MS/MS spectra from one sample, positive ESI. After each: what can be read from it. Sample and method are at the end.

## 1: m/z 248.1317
57.0340:8[C3H5O+ (C8H17NO2S lost)] 67.0546:8[C5H7+ (C6H15NO3S lost)] 70.0655:10[C4H8N+ (C7H14O3S lost)] 72.0812:3 76.0218:2 86.0967:3 86.9900:2 89.0058:4[C3H5OS+ (C8H17NO2 lost)] 105.0008:2 109.1015:10[C8H13+ (C3H9NO3S lost)] 120.0813:3 122.0273:58[C3H8NO2S+ (C8H14O lost)] 123.0244:2 124.0870:4 127.1120:47[C8H15O+ (C3H7NO2S lost)] 159.0841:100[C8H15OS+ (C3H7NO2 lost)]
Result: Likely formula C11H21NO3S ([M+H]+, ion C11H22NO3S+). Class: Carboxylic acids and derivatives. (p = 0.98). Observed at 181 s.
Chance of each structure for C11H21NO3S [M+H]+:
CCCCCC(=O)CCSCC(N)C(=O)O (in silico) (10%)
none of these (90%)

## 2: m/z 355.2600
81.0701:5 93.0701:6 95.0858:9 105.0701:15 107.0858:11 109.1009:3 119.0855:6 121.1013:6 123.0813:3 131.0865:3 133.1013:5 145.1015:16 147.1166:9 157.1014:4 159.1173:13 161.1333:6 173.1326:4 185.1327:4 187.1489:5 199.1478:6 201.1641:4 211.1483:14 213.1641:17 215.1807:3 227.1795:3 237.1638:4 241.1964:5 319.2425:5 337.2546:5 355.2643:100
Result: Unassigned. Observed at 255 s.

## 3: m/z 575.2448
60.0451:5[C2H6NO+] 70.0655:93[C4H8N+] 72.0813:31[C4H10N+] 74.0602:6[C3H8NO+] 84.0446:18[C4H6NO+] 84.0812:19[C5H10N+] 86.0966:32[C5H12N+] 88.0397:5[C3H6NO2+] 95.9577:5 102.0549:10[C4H8NO2+] 110.0715:63[C5H8N3+] 114.0919:10[C6H12NO+] 114.9141:4 120.0806:4[C8H10N+] 129.1021:43[C6H13N2O+] 136.0761:43[C8H10NO+] 156.0770:100[C6H10N3O2+] 185.0568:5 229.1553:10[C11H21N2O3+] 284.7485:4 295.2281:4[C18H31O3+] 319.1395:8 455.5295:5
Result: Likely formula C26H34N6O9 ([M+H]+, ion C26H35N6O9+). Class: Polypeptides. (p = 0.98). Observed at 126 s.
Chance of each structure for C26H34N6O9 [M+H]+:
CC(=O)NC(C(=O)NC(CC(=O)O)C(=O)NC(Cc1ccc(O)cc1)C(=O)NC(Cc1cnc[nH]1)C(=O)O)C(C)C (in silico) (11%)
none of these (89%)

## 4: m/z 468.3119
57.0702:6[C4H9+] 70.0277:7 71.0859:8[C5H11+] 89.0598:40 91.0546:7[C7H7+] 105.0701:9[C8H9+] 119.0856:8[C9H11+] 133.0864:13 136.0758:100[C8H10NO+] 157.1011:7[C12H13+] 165.0552:61[C9H9O3+] 182.0816:94[C9H12NO3+] 203.1792:15[C15H23+] 269.2264:26[C20H29+ (C9H13NO4 lost)] 276.9812:6 287.2365:26[C20H31O+ (C9H11NO3 lost)] 316.8758:8 346.8113:8
Result: C29H41NO4, [M+H]+: FA 20:4 amide of tyrosine or an isomer (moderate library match). Compound class: N-acyl amide. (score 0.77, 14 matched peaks). Observed at 427 s.

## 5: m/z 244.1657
60.0448:1 70.0655:100[C4H8N+ (C7H14N2O3 lost)] 71.0689:2 72.0811:2[C4H10N+ (C7H12N2O3 lost)] 83.0606:1 84.0445:4[C4H6NO+ (C7H16N2O2 lost)] 84.0810:48[C5H10N+ (C6H12N2O3 lost)] 85.0844:2 88.0396:1 101.1074:7[C5H13N2+ (C6H9NO3 lost)] 104.1071:10 110.0714:7[C5H8N3+ (C6H14O3 lost)] 111.0747:1 116.0706:3 129.1024:31[C6H13N2O+ (C5H9NO2 lost)] 130.0864:18[C6H12NO2+ (C5H10N2O lost)] 134.0447:1 147.0765:2 147.1130:31[C6H15N2O2+ (C5H7NO lost)] 156.0772:5[C6H10N3O2+ (C5H12O lost)] 181.1340:2[C10H17N2O+ (CH5NO2 lost)] 184.9380:2 209.1285:4 225.0988:2 226.0683:1 226.1552:9[C11H20N3O2+ (H2O lost)] 227.1389:2[C11H19N2O3+ (NH3 lost)] 244.1657:32[precursor]
Result: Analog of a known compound (CCCC=CC(=O)NC(CCCCN)C(=O)O); mass difference +0.9952, +N -CH. So [M+H]+ of C11H21N3O3. The link is tentative. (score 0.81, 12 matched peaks). Observed at 14 s.

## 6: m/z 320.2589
51.9009:3 62.9796:4 67.0542:3[C5H7+] 136.1118:32[C9H14N+ (C11H20O2 lost)] 215.9349:5 320.2588:100[precursor]
Result: Ion formula C20H34NO2+; adduct and structure open. (p = 0.92). Observed at 448 s.
Chance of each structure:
Pictamine, CCCCC=CC=CC1CCCC2CCC(OC(C)=O)C(C)N12 as [M+H]+ (12%)
Methyltestosterone, CC12CCC(=O)C=C1CCC1C2CCC2(C)C1CCC2(C)O as [M+NH4]+ (3%)
none of these (85%)

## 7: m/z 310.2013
55.0547:1 60.0814:6[C3H10N+] 79.0546:5[C6H7+] 85.0286:100[C4H5O2+] 86.0320:1 93.0702:5[C7H9+] 107.0494:2 107.0854:1 108.0446:1 111.0441:2 121.1013:13[C9H13+ (C8H15NO4 lost)] 131.0859:3 144.1024:2 149.0965:5[C10H13O+ (C7H15NO3 lost)] 156.0116:6 156.0768:6 245.1051:1 251.1281:5[C14H19O4+ (C3H9N lost)] 310.2014:28[precursor]
Result: acylcarnitine; CAR 10:3; C17H27NO4; [M+H]+. The chain is known only by its carbons and double bonds. Observed at 230 s.

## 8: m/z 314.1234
70.0655:10[C4H8N+] 84.0810:7[C5H10N+] 93.0699:1 97.0284:2 110.0714:3 116.0706:2 121.0649:100[C8H9O+ (C6H11NO6 lost)] 122.0682:3 126.0913:1 129.1024:6 136.0621:1 138.0915:11[C8H12NO+ (C6H8O6 lost)] 141.1024:1 147.1130:1 156.0772:1 199.9908:1 217.1191:2 223.9909:1 244.1660:1 314.1245:3[precursor]
Result: Likely formula C14H19NO7 ([M+H]+, ion C14H20NO7+). Class: Organooxygen compounds. (p = 0.98). Observed at 19 s.
Chance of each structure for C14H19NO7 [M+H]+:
Tyramine glucuronide, NCCc1ccc(OC2OC(C(=O)O)C(O)C(O)C2O)cc1 (29%)
none of these (71%)

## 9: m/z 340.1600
56.0498:8[C3H6N+] 67.0546:13[C5H7+] 76.0219:14[C2H6NS+] 79.0546:41[C6H7+] 80.0758:7 81.0702:41[C6H9+] 86.0061:11[C3H4NS+] 88.0218:95[C3H6NS+] 88.0396:17[C3H6NO2+] 91.0544:100[C7H7+] 93.0701:31[C7H9+] 95.0857:27[C7H11+] 104.0912:9 105.0703:31[C8H9+] 107.0857:13[C8H11+] 117.0700:65[C9H9+] 119.0859:41[C9H11+] 120.0119:14[C3H6NO2S+] 129.0698:15[C10H9+] 131.0855:55[C10H11+] 132.0116:44[C4H6NO2S+] 133.1017:12[C10H13+] 134.0275:59[C4H8NO2S+] 135.0808:14[C9H11O+] 141.0701:46[C11H9+ (C6H17NO4S lost)] 155.0859:15[C12H11+ (C5H15NO4S lost)] 157.1016:45[C12H13+ (C5H13NO4S lost)] 159.1168:57[C12H15+ (C5H11NO4S lost)] 175.1111:10[C12H15O+ (C5H11NO3S lost)] 183.1171:43[C14H15+ (C3H11NO4S lost)] 201.1282:16[C14H17O+ (C3H9NO3S lost)] 340.1591:66[precursor]
Result: Ion formula C17H26NO4S+; adduct and structure open. (p = 0.91). Observed at 237 s.

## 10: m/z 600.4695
86.0965:4 87.0443:4[C4H7O2+] 89.0599:100[C4H9O2+] 104.1070:22 107.0707:2 108.0377:2 131.0707:2 133.0861:74[C6H13O3+] 168.2028:2 172.1786:2 177.1127:19[C8H17O4+] 184.0736:28[C9H12O4+•] 328.6766:3 341.3054:3 371.2277:2 415.2534:11[C18H39O10+ (C12H27N lost)] 461.1358:2 569.4044:2 570.9692:2 594.7409:2
Result: Ion formula C30H66NO10+; adduct and structure open. Class: Organooxygen compounds. (p = 0.99). Observed at 416 s.

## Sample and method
Source: Mus musculus
MS platform: Q Exactive
Study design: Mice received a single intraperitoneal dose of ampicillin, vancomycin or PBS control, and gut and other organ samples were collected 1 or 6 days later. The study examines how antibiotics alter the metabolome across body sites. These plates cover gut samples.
This injection: material: duodenum; extract: methanol-water (1:1); method: reverse phase C18, positive ESI, Q Exactive
Study: ABX 3D Mouse Plates 1-16
Keywords: 3DMouse
